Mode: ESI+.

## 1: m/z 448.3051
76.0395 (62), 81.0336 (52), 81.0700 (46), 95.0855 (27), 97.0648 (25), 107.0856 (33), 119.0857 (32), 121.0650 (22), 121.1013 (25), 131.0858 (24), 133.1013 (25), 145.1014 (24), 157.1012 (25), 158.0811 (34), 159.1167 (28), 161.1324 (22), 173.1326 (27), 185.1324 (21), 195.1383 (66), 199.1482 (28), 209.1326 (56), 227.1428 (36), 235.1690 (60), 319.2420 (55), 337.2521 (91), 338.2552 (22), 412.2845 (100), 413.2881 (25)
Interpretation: Composition C26H42NO5+; not identified further. Class: Steroids and steroid derivatives. Confidence 1.00. tR 236 s.
Annotated peaks: 76.0395 = C2H6NO2+ | 81.0336 = C5H5O+ | 81.0700 = C6H9+ | 95.0855 = C7H11+ | 97.0648 = C6H9O+ | 107.0856 = C8H11+ | 119.0857 = C9H11+ | 121.0650 = C8H9O+ | 121.1013 = C9H13+ | 131.0858 = C10H11+ | 133.1013 = C10H13+ | 145.1014 = C11H13+ | 157.1012 = C12H13+ | 158.0811 = C7H12NO3+ | 159.1167 = C12H15+ | 161.1324 = C12H17+ | 173.1326 = C13H17+ | 185.1324 = C14H17+ | 195.1383 = C12H19O2+ | 199.1482 = C15H19+ | 209.1326 = C16H17+ | 227.1428 = C16H19O+ | 235.1690 = C15H23O2+ | 319.2420 = C24H31+ | 337.2521 = C24H33O+ | 412.2845 = C26H38NO3+ (loss of 2 H2O)

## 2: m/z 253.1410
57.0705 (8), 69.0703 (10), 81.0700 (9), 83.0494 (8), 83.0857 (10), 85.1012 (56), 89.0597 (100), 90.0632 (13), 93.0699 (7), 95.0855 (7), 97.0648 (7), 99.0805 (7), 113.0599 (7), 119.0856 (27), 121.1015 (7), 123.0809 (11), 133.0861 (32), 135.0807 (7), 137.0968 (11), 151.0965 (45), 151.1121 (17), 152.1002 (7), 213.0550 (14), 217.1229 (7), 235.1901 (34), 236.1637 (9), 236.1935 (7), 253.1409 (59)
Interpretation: Ion C12H22NaO4+, likely [M+Na]+ of C12H22O4; structure open. This ion alone may not settle the call. Confidence 0.93. tR 236 s.
Annotated peaks: 57.0705 = C4H9+ | 69.0703 = C5H9+ | 81.0700 = C6H9+ | 83.0494 = C5H7O+ | 83.0857 = C6H11+ | 85.1012 = C6H13+ | 89.0597 = C4H9O2+ | 93.0699 = C7H9+ | 95.0855 = C7H11+ | 97.0648 = C6H9O+ | 99.0805 = C6H11O+ | 113.0599 = C6H9O2+ | 119.0856 = C9H11+ | 121.1015 = C9H13+ | 123.0809 = C8H11O+ | 133.0861 = C6H13O3+ | 135.0807 = C9H11O+ | 137.0968 = C9H13O+ | 151.0965 = C6H15O4+ | 151.1121 = C10H15O+ | 253.1409 = precursor

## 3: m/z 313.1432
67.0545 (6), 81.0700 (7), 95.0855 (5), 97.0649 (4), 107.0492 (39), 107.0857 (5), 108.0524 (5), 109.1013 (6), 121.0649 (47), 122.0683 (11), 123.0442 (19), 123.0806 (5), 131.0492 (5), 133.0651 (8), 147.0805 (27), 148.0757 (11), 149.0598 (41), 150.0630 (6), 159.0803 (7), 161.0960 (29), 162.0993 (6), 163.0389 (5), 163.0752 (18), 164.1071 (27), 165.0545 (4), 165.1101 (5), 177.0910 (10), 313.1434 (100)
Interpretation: Composition C19H21O4+; not identified further. Confidence 0.99. tR 236 s.
Annotated peaks: 67.0545 = C5H7+ | 81.0700 = C6H9+ | 95.0855 = C7H11+ | 97.0649 = C6H9O+ | 107.0492 = C7H7O+ | 107.0857 = C8H11+ | 109.1013 = C8H13+ | 121.0649 = C8H9O+ | 123.0442 = C7H7O2+ | 123.0806 = C8H11O+ | 131.0492 = C9H7O+ | 133.0651 = C9H9O+ | 147.0805 = C10H11O+ | 149.0598 = C9H9O2+ | 159.0803 = C11H11O+ | 161.0960 = C11H13O+ | 163.0389 = C9H7O3+ | 163.0752 = C10H11O2+ | 165.0545 = C9H9O3+ | 177.0910 = C11H13O2+ | 313.1434 = precursor

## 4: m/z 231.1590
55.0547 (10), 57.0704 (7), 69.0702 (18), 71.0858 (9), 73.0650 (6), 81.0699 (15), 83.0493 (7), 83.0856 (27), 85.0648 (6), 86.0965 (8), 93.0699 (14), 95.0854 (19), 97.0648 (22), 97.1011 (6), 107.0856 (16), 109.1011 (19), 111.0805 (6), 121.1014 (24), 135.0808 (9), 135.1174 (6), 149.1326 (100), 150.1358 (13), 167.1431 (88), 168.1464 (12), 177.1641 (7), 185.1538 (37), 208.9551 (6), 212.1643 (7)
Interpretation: Ion C12H23O4+, likely [M+H]+ of C12H22O4; structure open. Class: Fatty Acyls. Confidence 0.98. tR 237 s.
Possible structures for C12H22O4 [M+H]+ (probability): 0.40 Dodecanedioic acid, O=C(O)CCCCCCCCCCC(=O)O | 0.60 none of these
Annotated peaks: 55.0547 = C4H7+ | 57.0704 = C4H9+ | 69.0702 = C5H9+ | 71.0858 = C5H11+ | 73.0650 = C4H9O+ | 81.0699 = C6H9+ | 83.0493 = C5H7O+ | 83.0856 = C6H11+ | 85.0648 = C5H9O+ | 93.0699 = C7H9+ | 95.0854 = C7H11+ | 97.0648 = C6H9O+ | 97.1011 = C7H13+ | 107.0856 = C8H11+ | 109.1011 = C8H13+ | 111.0805 = C7H11O+ | 121.1014 = C9H13+ | 135.0808 = C9H11O+ (loss of C3H12O3) | 135.1174 = C10H15+ (loss of C2H8O4) | 149.1326 = C11H17+ (loss of CH6O4) | 167.1431 = C11H19O+ (loss of CH2O2 + H2O) | 185.1538 = C11H21O2+ (loss of CH2O2)

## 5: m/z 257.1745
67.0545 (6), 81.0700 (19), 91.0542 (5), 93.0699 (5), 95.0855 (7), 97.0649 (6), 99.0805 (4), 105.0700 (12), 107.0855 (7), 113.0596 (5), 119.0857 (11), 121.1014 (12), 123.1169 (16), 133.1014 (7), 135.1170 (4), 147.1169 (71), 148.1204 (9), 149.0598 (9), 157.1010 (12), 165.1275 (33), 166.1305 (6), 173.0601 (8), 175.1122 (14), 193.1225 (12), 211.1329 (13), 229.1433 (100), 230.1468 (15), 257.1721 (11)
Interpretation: Ion C14H25O4+, likely [M+H]+ of C14H24O4; structure open. Class: Fatty Acyls. Confidence 0.96. tR 237 s.
Annotated peaks: 67.0545 = C5H7+ | 81.0700 = C6H9+ | 91.0542 = C7H7+ | 93.0699 = C7H9+ | 95.0855 = C7H11+ | 97.0649 = C6H9O+ | 105.0700 = C8H9+ | 107.0855 = C8H11+ | 113.0596 = C6H9O2+ | 119.0857 = C9H11+ | 121.1014 = C9H13+ | 123.1169 = C9H15+ | 133.1014 = C10H13+ | 135.1170 = C10H15+ | 147.1169 = C11H15+ | 157.1010 = C12H13+ | 165.1275 = C11H17O+ (loss of C3H8O3) | 175.1122 = C12H15O+ (loss of C2H10O3) | 193.1225 = C12H17O2+ (loss of C2H8O2) | 211.1329 = C12H19O3+ (loss of C2H6O) | 229.1433 = C12H21O4+ (loss of C2H4) | 257.1721 = precursor

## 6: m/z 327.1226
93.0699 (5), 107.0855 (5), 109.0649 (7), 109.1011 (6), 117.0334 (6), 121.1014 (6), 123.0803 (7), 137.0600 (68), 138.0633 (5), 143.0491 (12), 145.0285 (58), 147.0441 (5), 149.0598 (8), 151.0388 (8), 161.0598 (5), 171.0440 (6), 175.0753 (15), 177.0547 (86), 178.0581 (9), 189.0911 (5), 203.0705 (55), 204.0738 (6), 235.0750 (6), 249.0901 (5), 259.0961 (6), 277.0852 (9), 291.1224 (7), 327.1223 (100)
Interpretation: Composition C19H19O5+; not identified further. Class: Cinnamic acids and derivatives. Confidence 1.00. tR 239 s.
Annotated peaks: 93.0699 = C7H9+ | 107.0855 = C8H11+ | 109.0649 = C7H9O+ | 109.1011 = C8H13+ | 117.0334 = C8H5O+ | 121.1014 = C9H13+ | 123.0803 = C8H11O+ | 137.0600 = C8H9O2+ | 143.0491 = C10H7O+ | 145.0285 = C9H5O2+ | 147.0441 = C9H7O2+ | 149.0598 = C9H9O2+ | 151.0388 = C8H7O3+ | 161.0598 = C10H9O2+ | 171.0440 = C11H7O2+ | 175.0753 = C11H11O2+ | 177.0547 = C10H9O3+ | 189.0911 = C12H13O2+ | 203.0705 = C12H11O3+ | 235.0750 = C16H11O2+ (loss of C3H8O3) | 249.0901 = C17H13O2+ (loss of C2H6O3) | 259.0961 = C15H15O4+ (loss of C4H4O) | 277.0852 = C18H13O3+ (loss of CH6O2) | 327.1223 = precursor

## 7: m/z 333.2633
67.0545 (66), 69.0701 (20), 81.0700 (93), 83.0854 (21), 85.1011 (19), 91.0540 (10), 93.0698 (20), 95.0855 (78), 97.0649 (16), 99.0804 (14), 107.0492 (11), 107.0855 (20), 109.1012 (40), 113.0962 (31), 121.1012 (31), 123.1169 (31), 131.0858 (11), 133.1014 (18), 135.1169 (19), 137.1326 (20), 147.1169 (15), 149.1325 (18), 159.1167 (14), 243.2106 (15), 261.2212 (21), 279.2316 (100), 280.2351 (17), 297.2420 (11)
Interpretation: Ion C18H37O5+, likely [M+H]+ of C18H36O5; structure open. Class: Fatty Acyls. Confidence 0.98. tR 239 s.
Possible structures for C18H36O5 [M+H]+ (probability): 0.05 CCCCCC(O)C(O)CC(O)CCCCCCCCC(=O)O (in silico) | 0.04 9,10,13-trihydroxystearic acid, CCCCCC(O)CCC(O)C(O)CCCCCCCC(=O)O | 0.03 9,12,13-trihydroxyoctadecanoic acid, CCCCCC(O)C(O)CCC(O)CCCCCCCC(=O)O (in silico) | 0.88 none of these
Annotated peaks: 67.0545 = C5H7+ | 69.0701 = C5H9+ | 81.0700 = C6H9+ | 83.0854 = C6H11+ | 85.1011 = C6H13+ | 91.0540 = C7H7+ | 93.0698 = C7H9+ | 95.0855 = C7H11+ | 97.0649 = C6H9O+ | 99.0804 = C6H11O+ | 107.0492 = C7H7O+ | 107.0855 = C8H11+ | 109.1012 = C8H13+ | 113.0962 = C7H13O+ | 121.1012 = C9H13+ | 123.1169 = C9H15+ | 131.0858 = C10H11+ | 133.1014 = C10H13+ | 135.1169 = C10H15+ | 137.1326 = C10H17+ | 147.1169 = C11H15+ | 149.1325 = C11H17+ | 159.1167 = C12H15+ | 243.2106 = C18H27+ (loss of H10O5) | 261.2212 = C18H29O+ (loss of H8O4) | 279.2316 = C18H31O2+ (loss of 3 H2O) | 297.2420 = C18H33O3+ (loss of 2 H2O)

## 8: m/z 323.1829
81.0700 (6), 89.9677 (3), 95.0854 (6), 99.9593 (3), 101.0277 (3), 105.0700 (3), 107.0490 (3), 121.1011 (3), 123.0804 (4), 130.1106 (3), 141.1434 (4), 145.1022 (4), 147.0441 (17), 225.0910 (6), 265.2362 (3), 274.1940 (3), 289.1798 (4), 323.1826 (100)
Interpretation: Ion C16H28NaO5+, likely [M+Na]+ of C16H28O5; structure open. This ion alone may not settle the call. Confidence 0.93. tR 243 s.
Annotated peaks: 81.0700 = C6H9+ | 95.0854 = C7H11+ | 105.0700 = C8H9+ | 107.0490 = C7H7O+ | 121.1011 = C9H13+ | 123.0804 = C8H11O+ | 147.0441 = C9H7O2+ | 323.1826 = precursor

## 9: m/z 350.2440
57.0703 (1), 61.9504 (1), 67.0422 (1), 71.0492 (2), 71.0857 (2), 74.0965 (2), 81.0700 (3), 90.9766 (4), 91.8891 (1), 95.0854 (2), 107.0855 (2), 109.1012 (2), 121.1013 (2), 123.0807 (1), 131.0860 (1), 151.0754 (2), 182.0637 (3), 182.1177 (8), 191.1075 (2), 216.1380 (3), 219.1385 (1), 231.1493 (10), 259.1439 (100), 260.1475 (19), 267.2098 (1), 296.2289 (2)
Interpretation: Unknown. tR 245 s.

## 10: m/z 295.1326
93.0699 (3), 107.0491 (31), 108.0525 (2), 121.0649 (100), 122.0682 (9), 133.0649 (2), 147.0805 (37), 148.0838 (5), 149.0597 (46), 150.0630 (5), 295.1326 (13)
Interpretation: Composition C19H19O3+; not identified further. Confidence 1.00. tR 253 s.
Annotated peaks: 107.0491 = C7H7O+ | 121.0649 = C8H9O+ | 147.0805 = C10H11O+ | 149.0597 = C9H9O2+ | 295.1326 = precursor

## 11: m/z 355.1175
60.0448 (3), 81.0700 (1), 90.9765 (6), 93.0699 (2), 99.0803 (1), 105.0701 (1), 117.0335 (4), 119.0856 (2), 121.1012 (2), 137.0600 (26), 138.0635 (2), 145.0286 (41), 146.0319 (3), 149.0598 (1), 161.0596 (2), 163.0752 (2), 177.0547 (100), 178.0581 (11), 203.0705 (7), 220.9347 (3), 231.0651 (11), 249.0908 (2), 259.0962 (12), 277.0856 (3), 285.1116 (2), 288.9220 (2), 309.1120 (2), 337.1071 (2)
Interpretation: Ion C20H19O6+, likely [M+H]+ of C20H18O6; structure open. Confidence 0.86. tR 254 s.
Possible structures for C20H18O6 [M+H]+ (probability): 0.13 COc1cc(C=CC(=O)C(=C=O)Cc2ccc(O)c(OC)c2)ccc1O | 0.07 COc1cc(C=CC(=O)CC(=O)C=Cc2ccc(O)c(O)c2)ccc1O | 0.04 1,6-bis(4-hydroxy-3-methoxyphenyl)hexa-1,5-diene-3,4-dione, COc1cc(C=CC(=O)C(=O)C=Cc2ccc(O)c(OC)c2)ccc1O | 0.76 none of these
Annotated peaks: 137.0600 = C8H9O2+ | 145.0286 = C9H5O2+ | 177.0547 = C10H9O3+ | 203.0705 = C12H11O3+ | 231.0651 = C13H11O4+ | 259.0962 = C15H15O4+ (loss of C5H4O2)

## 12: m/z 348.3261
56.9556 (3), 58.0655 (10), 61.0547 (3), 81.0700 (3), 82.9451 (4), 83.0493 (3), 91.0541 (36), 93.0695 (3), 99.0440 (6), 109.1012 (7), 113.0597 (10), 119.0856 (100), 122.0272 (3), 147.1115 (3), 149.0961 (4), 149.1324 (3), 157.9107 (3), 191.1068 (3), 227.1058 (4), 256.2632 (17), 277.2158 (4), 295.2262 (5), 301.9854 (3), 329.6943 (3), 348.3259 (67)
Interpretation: Composition C23H42NO+; not identified further. Class: Benzene and substituted derivatives. Confidence 0.99. tR 256 s.
Annotated peaks: 58.0655 = C3H8N+ | 91.0541 = C7H7+ | 109.1012 = C8H13+ | 119.0856 = C9H11+ | 256.2632 = C16H34NO+ (loss of C7H8) | 348.3259 = precursor

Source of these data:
Sample origin: Homo sapiens
Instrument: Q Exactive
Study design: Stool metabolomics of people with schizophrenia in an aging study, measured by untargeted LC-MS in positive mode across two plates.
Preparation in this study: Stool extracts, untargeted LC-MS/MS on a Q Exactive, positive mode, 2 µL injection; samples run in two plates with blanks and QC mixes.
Material: stool
Method: positive mode, Q Exactive
Clinical group: schizophrenia
Title: Schizophrenia and aging study
